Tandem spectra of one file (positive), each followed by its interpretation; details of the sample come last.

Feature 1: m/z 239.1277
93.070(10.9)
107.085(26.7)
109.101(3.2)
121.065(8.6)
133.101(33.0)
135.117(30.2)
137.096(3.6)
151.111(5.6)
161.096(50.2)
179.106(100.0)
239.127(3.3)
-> Level 3: related to the [M+H]+ ion of Loliolide, CC1(C)CC(O)CC2(C)OC(=O)C=C12, with +C2H2O (+42.0106 Da). That gives C13H18O4 ([M+H]+). Reads as an acetyl group added. Retention time: 11.0 min.
Fragment ions: 239.127 C13H19O4+ precursor; 179.106 C11H15O2+ (loss of C2H4O2); 161.096 C11H13O+ (loss of C2H6O3); 151.111 C10H15O+ (loss of C3H4O3); 137.096 C9H13O+; 135.117 C10H15+; 133.101 C10H13+; 121.065 C8H9O+; 109.101 C8H13+; 107.085 C8H11+; 93.070 C7H9+

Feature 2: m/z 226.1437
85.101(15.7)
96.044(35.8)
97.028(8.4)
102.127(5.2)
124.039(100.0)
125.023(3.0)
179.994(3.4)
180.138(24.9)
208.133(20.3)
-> Ion C12H20NO3+, likely [M+H]+ of C12H19NO3; structure open. Estimated probability 0.75. Retention time: 11.1 min.
Fragment ions: 208.133 C12H18NO2+ (loss of H2O); 180.138 C11H18NO+ (loss of CH2O2); 124.039 C6H6NO2+; 102.127 C6H16N+; 97.028 C5H5O2+; 96.044 C5H6NO+; 85.101 C6H13+

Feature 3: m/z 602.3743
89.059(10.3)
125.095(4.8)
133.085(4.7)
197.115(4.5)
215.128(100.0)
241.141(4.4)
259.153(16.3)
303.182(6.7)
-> Ion C27H56NO13+, likely [M+NH4]+ of C27H52O13; structure open. Estimated probability 0.96. Retention time: 11.1 min.
Possible structures for C27H52O13 [M+NH4]+ (probability): O=C(O)CCCCCCCC(=O)OCCOCCOCCOCCOCCOCCOCCOCCOCCO (in silico): 15%; O=C(CCCCCCCC(=O)OCCOCCOCCOCCOCCO)OCCOCCOCCOCCO (in silico): 7%; none of these: 78%
Fragment ions: 259.153 C13H23O5+; 215.128 C11H19O4+; 133.085 C6H13O3+; 125.095 C8H13O+; 89.059 C4H9O2+

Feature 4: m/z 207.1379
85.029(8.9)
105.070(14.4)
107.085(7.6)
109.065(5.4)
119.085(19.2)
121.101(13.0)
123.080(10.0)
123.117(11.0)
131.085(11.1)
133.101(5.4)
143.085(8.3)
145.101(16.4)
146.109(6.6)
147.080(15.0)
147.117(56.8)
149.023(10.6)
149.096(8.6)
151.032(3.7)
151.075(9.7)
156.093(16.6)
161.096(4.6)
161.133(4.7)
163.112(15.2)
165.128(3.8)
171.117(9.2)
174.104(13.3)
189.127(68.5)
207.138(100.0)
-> Ion C13H19O2+, likely [M+H]+ of C13H18O2; structure open. Estimated probability 0.77. Retention time: 11.1 min.
Possible structures for C13H18O2 [M+H]+ (probability): CC1=CCC2(O1)C(C)=CC(=O)CC2(C)C: 5%; 4-Oxo-b-ionone, CC(=O)C=CC1=C(C)C(=O)CCC1(C)C: 5%; 3,5,5-trimethyl-4-[(E)-3-oxobut-1-enyl]cyclohex-2-en-1-one, CC(=O)C=CC1C(C)=CC(=O)CC1(C)C: 5%; C=C1C=CCC(C)(C)C1(O)C=CC(C)=O: 3%; none of these: 82%
Fragment ions: 207.138 C13H19O2+ precursor; 189.127 C13H17O+ (loss of H2O); 174.104 C12H14O+•; 171.117 C13H15+ (loss of 2 H2O); 165.128 C11H17O+ (loss of C2H2O); 163.112 C11H15O+ (loss of C2H4O); 161.133 C12H17+ (loss of CH2O2); 161.096 C11H13O+ (loss of C2H6O); 156.093 C12H12+•; 151.075 C9H11O2+ (loss of C4H8); 149.096 C10H13O+ (loss of C3H6O); 147.117 C11H15+ (loss of C2H4O2); 147.080 C10H11O+ (loss of C3H8O); 145.101 C11H13+ (loss of C2H6O2); 143.085 C11H11+ (loss of C2H8O2); 133.101 C10H13+ (loss of C3H6O2); 131.085 C10H11+ (loss of C3H8O2); 123.117 C9H15+ (loss of C4H4O2); 123.080 C8H11O+ (loss of C5H8O); 121.101 C9H13+ (loss of C4H6O2); 119.085 C9H11+ (loss of C4H8O2); 109.065 C7H9O+ (loss of C6H10O); 107.085 C8H11+; 105.070 C8H9+; 85.029 C4H5O2+

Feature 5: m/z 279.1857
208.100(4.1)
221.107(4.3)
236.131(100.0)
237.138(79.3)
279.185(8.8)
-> Ion C19H23N2+, likely [M+H]+ of C19H22N2; structure open. Estimated probability 0.91. Retention time: 11.2 min.
Possible structures for C19H22N2 [M+H]+ (probability): CCN(c1ccc(-c2cc3ccccc3[nH]2)cc1)C(C)C (in silico): 10%; none of these: 90%
Fragment ions: 279.185 C19H23N2+ precursor; 237.138 C16H17N2+ (loss of C3H6); 236.131 C16H16N2+•; 221.107 C15H13N2+ (loss of C4H10)

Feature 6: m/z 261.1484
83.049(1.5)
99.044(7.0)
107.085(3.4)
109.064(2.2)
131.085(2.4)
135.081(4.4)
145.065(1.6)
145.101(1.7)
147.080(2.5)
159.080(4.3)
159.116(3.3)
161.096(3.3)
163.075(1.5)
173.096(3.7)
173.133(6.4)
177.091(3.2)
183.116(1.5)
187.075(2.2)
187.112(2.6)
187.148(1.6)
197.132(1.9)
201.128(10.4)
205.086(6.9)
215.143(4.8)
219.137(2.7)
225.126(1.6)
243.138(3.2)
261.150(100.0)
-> Ion formula C16H21O3+; adduct and structure open. Estimated probability 1.00. Retention time: 12.2 min.
Fragment ions: 261.150 C16H21O3+ precursor; 243.138 C16H19O2+ (loss of H2O); 225.126 C16H17O+ (loss of 2 H2O); 219.137 C14H19O2+ (loss of C2H2O); 215.143 C15H19O+ (loss of CH2O2); 205.086 C12H13O3+ (loss of C4H8); 201.128 C14H17O+ (loss of C2H4O2); 197.132 C15H17+ (loss of CH2O2 + H2O); 187.148 C14H19+ (loss of C2H2O3); 187.112 C13H15O+ (loss of C3H6O2); 187.075 C12H11O2+ (loss of C4H10O); 183.116 C14H15+ (loss of C2H6O3); 177.091 C11H13O2+ (loss of C5H8O); 173.133 C13H17+ (loss of C3H4O3); 173.096 C12H13O+ (loss of C4H8O2); 163.075 C10H11O2+ (loss of C6H10O); 161.096 C11H13O+; 159.116 C12H15+; 159.080 C11H11O+; 147.080 C10H11O+; 145.101 C11H13+; 145.065 C10H9O+; 135.081 C9H11O+; 131.085 C10H11+; 109.064 C7H9O+; 107.085 C8H11+; 99.044 C5H7O2+; 83.049 C5H7O+

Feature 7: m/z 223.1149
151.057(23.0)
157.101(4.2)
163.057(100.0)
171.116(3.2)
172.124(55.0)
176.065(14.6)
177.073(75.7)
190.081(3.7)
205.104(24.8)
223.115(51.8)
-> Ion formula C13H19OS+; adduct and structure open. Likely class: Thiophenols. Estimated probability 1.00. Retention time: 12.5 min.
Fragment ions: 223.115 C13H19OS+ precursor; 205.104 C13H17S+ (loss of H2O); 177.073 C11H13S+ (loss of C2H6O); 176.065 C11H12S+•; 172.124 C13H16+•; 163.057 C10H11S+ (loss of C3H8O); 157.101 C12H13+ (loss of CH6OS); 151.057 C9H11S+ (loss of C4H8O)

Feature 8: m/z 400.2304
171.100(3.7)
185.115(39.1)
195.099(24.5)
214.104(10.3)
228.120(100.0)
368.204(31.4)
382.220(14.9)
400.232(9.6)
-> Ion C18H35NNaO7+, likely [M+Na]+ of C18H35NO7; structure open. Estimated probability 0.83. Retention time: 12.6 min.
Fragment ions: 400.232 C18H35NNaO7+ precursor; 382.220 C18H33NNaO6+ (loss of H2O); 368.204 C17H31NNaO6+ (loss of CH4O); 228.120 C9H19NNaO4+; 214.104 C8H17NNaO4+; 195.099 C9H16NaO3+; 185.115 C8H18NaO3+

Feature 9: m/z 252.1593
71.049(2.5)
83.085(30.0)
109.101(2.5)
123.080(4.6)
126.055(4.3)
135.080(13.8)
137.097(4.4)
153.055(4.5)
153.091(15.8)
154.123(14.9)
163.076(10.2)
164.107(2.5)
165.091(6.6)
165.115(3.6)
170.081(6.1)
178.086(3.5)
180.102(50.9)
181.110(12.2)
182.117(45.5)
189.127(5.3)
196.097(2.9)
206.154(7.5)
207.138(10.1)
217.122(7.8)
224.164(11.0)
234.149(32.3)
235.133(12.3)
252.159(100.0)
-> Ion formula C14H22NO3+; adduct and structure open. Estimated probability 1.00. Retention time: 12.6 min.
Fragment ions: 252.159 C14H22NO3+ precursor; 235.133 C14H19O3+ (loss of NH3); 234.149 C14H20NO2+ (loss of H2O); 224.164 C13H22NO2+ (loss of CO); 217.122 C14H17O2+ (loss of H2O + NH3); 207.138 C13H19O2+ (loss of CH3NO); 206.154 C13H20NO+ (loss of CH2O2); 196.097 C10H14NO3+ (loss of C4H8); 189.127 C13H17O+ (loss of CH5NO2); 182.117 C10H16NO2+ (loss of C4H6O); 181.110 C10H15NO2+•; 180.102 C10H14NO2+ (loss of C4H8O); 178.086 C10H12NO2+ (loss of C4H10O); 170.081 C8H12NO3+ (loss of C6H10); 165.091 C10H13O2+ (loss of C4H9NO); 164.107 C10H14NO+ (loss of C4H8O2); 163.076 C10H11O2+ (loss of C4H11NO); 154.123 C9H16NO+ (loss of C5H6O2); 153.091 C9H13O2+ (loss of C5H9NO); 153.055 C8H9O3+ (loss of C6H13N); 137.097 C9H13O+; 135.080 C9H11O+; 126.055 C6H8NO2+; 123.080 C8H11O+; 109.101 C8H13+; 83.085 C6H11+; 71.049 C4H7O+

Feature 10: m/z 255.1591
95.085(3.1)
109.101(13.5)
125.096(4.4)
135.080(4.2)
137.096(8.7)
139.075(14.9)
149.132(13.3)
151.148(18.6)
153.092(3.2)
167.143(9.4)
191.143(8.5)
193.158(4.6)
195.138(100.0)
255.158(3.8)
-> Ion formula C14H23O4+; adduct and structure open. Estimated probability 0.99. Retention time: 13.4 min.
Fragment ions: 255.158 C14H23O4+ precursor; 195.138 C12H19O2+ (loss of C2H4O2); 193.158 C13H21O+ (loss of CH2O3); 191.143 C13H19O+ (loss of CH2O2 + H2O); 167.143 C11H19O+ (loss of C3H4O3); 151.148 C11H19+; 149.132 C11H17+; 139.075 C8H11O2+; 137.096 C9H13O+; 135.080 C9H11O+; 125.096 C8H13O+; 109.101 C8H13+

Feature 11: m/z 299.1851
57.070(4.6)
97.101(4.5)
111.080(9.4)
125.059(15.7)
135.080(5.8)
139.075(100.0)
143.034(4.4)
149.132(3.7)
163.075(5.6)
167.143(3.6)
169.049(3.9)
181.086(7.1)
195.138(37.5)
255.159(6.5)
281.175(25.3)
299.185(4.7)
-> Ion formula C16H27O5+; adduct and structure open. Estimated probability 0.99. Retention time: 13.4 min.
Fragment ions: 299.185 C16H27O5+ precursor; 281.175 C16H25O4+ (loss of H2O); 255.159 C14H23O4+ (loss of C2H4O); 195.138 C12H19O2+; 181.086 C10H13O3+; 163.075 C10H11O2+; 143.034 C6H7O4+; 139.075 C8H11O2+; 135.080 C9H11O+; 125.059 C7H9O2+; 111.080 C7H11O+; 97.101 C7H13+; 57.070 C4H9+

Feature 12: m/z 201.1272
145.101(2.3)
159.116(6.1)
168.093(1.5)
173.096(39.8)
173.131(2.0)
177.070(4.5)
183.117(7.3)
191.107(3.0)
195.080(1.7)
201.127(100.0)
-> Ion formula C14H17O+; adduct and structure open. Estimated probability 0.99. Retention time: 13.4 min.
Fragment ions: 201.127 C14H17O+ precursor; 183.117 C14H15+ (loss of H2O); 173.131 C13H17+ (loss of CO); 173.096 C12H13O+ (loss of C2H4); 159.116 C12H15+ (loss of C2H2O); 145.101 C11H13+ (loss of C3H4O)

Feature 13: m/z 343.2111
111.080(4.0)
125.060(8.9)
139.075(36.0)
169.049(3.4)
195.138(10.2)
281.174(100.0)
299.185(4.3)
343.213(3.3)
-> Ion formula probably C18H31O6+. Estimated probability 0.89. Retention time: 13.6 min.
Fragment ions: 343.213 C18H31O6+ precursor; 299.185 C16H27O5+ (loss of C2H4O); 281.174 C16H25O4+ (loss of C2H6O2); 195.138 C12H19O2+; 139.075 C8H11O2+; 125.060 C7H9O2+; 111.080 C7H11O+

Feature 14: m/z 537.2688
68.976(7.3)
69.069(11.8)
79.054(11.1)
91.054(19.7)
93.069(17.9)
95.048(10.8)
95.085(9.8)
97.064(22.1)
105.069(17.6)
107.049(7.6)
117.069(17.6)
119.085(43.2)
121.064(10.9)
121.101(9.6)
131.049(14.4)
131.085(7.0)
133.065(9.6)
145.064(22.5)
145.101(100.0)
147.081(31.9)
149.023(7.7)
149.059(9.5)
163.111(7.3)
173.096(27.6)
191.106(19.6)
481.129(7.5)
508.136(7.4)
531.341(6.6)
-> Ion formula C28H41O10+; adduct and structure open. Estimated probability 0.97. Retention time: 14.0 min.
Fragment ions: 191.106 C12H15O2+; 173.096 C12H13O+; 163.111 C11H15O+; 149.059 C9H9O2+; 149.023 C8H5O3+; 147.081 C10H11O+; 145.101 C11H13+; 145.064 C10H9O+; 133.065 C9H9O+; 131.085 C10H11+; 131.049 C9H7O+; 121.101 C9H13+; 121.064 C8H9O+; 119.085 C9H11+; 117.069 C9H9+; 107.049 C7H7O+; 105.069 C8H9+; 97.064 C6H9O+; 95.085 C7H11+; 95.048 C6H7O+; 93.069 C7H9+; 91.054 C7H7+; 79.054 C6H7+; 69.069 C5H9+

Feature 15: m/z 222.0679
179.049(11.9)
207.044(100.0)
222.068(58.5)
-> Ion C12H13ClNO+, likely [M+H]+ of C12H12ClNO; structure open. Estimated probability 0.91. Retention time: 14.1 min.
Fragment ions: 222.068 C12H13ClNO+ precursor; 207.044 C11H10ClNO+•; 179.049 C10H10ClN+•

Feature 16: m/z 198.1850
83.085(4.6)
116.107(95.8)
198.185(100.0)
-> Ion C12H24NO+, likely [M+H]+ of C12H23NO; structure open. Estimated probability 0.99. Retention time: 14.2 min.
Possible structures for C12H23NO [M+H]+ (probability): N-cyclohexylhexanamide, CCCCCC(=O)NC1CCCCC1: 25%; none of these: 75%
Fragment ions: 198.185 C12H24NO+ precursor; 116.107 C6H14NO+ (loss of C6H10); 83.085 C6H11+

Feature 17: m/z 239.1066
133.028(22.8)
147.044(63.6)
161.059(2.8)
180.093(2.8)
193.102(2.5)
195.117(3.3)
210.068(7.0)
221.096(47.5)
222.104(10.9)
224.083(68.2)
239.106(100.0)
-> Ion formula C16H15O2+; adduct and structure open. Likely class: Benzofurans. Estimated probability 1.00. Retention time: 14.3 min.
Fragment ions: 239.106 C16H15O2+ precursor; 224.083 C15H12O2+•; 222.104 C16H14O+•; 221.096 C16H13O+ (loss of H2O); 210.068 C14H10O2+•; 195.117 C15H15+ (loss of CO2); 161.059 C10H9O2+ (loss of C6H6); 147.044 C9H7O2+ (loss of C7H8); 133.028 C8H5O2+

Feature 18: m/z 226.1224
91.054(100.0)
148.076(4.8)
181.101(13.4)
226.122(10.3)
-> Ion formula C15H16NO+; adduct and structure open. Estimated probability 1.00. Retention time: 14.3 min.
Fragment ions: 226.122 C15H16NO+ precursor; 181.101 C14H13+ (loss of CH3NO); 148.076 C9H10NO+ (loss of C6H6); 91.054 C7H7+

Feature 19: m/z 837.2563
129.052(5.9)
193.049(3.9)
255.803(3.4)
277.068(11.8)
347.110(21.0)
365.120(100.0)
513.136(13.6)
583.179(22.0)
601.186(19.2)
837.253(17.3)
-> Ion C40H46NaO18+, likely [M+Na]+ of C40H46O18; structure open. Estimated probability 0.96. Retention time: 14.7 min.
Possible structures for C40H46O18 [M+Na]+ (probability): O=C(OCCOCCO)c1ccccc1C(=O)OCCOCCOC(=O)c1ccccc1C(=O)OCCOCCOC(=O)c1ccccc1C(=O)OCCOCCO (in silico): 14%; COCC(O)COC(=O)c1ccccc1C(=O)OCCOCCOC(=O)c1ccccc1C(=O)OCCOCCOC(=O)c1ccccc1C(=O)OCC(O)COC (in silico): 4%; none of these: 82%
Fragment ions: 837.253 C40H46NaO18+ precursor; 365.120 C16H22NaO8+; 347.110 C16H20NaO7+; 277.068 C12H14NaO6+; 129.052 C4H10NaO3+

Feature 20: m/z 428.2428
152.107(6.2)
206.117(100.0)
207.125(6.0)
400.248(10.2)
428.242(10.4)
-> Ion formula probably C25H34NO5+. Estimated probability 0.57. Retention time: 14.8 min.
Fragment ions: 428.242 C25H34NO5+ precursor; 400.248 C24H34NO4+ (loss of CO); 206.117 C12H16NO2+; 152.107 C9H14NO+

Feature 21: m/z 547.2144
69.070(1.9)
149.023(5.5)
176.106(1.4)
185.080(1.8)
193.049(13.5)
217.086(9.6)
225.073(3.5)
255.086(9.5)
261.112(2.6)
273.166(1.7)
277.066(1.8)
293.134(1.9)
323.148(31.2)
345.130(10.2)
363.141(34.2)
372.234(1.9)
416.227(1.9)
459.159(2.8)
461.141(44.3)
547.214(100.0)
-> Ion C26H36NaO11+, likely [M+Na]+ of C26H36O11; structure open. Estimated probability 0.91. Retention time: 14.9 min.
Fragment ions: 547.214 C26H36NaO11+ precursor; 461.141 C21H26NaO10+ (loss of C5H10O); 363.141 C17H24NaO7+; 345.130 C17H22NaO6+; 323.148 C17H23O6+; 293.134 C14H22NaO5+; 261.112 C15H17O4+; 255.086 C12H15O6+; 225.073 C9H14NaO5+; 217.086 C13H13O3+; 193.049 C10H9O4+; 185.080 C9H13O4+; 149.023 C8H5O3+; 69.070 C5H9+

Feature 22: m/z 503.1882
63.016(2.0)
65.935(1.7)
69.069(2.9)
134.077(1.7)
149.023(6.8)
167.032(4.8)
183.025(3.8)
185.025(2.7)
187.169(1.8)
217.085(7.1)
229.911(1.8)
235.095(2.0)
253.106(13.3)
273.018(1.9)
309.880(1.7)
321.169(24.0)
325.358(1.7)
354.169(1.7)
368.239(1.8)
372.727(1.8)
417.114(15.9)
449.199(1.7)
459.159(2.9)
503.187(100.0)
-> Ion formula C24H32NaO10+; adduct and structure open. Estimated probability 0.95. Retention time: 15.2 min.
Fragment ions: 503.187 C24H32NaO10+ precursor; 417.114 C19H22NaO9+ (loss of C5H10O); 321.169 C18H25O5+; 253.106 C13H17O5+; 235.095 C13H15O4+; 217.085 C13H13O3+; 187.169 C11H23O2+; 167.032 C6H8NaO4+; 149.023 C8H5O3+; 69.069 C5H9+

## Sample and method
Instrument: Q Exactive
Run type: blank
Data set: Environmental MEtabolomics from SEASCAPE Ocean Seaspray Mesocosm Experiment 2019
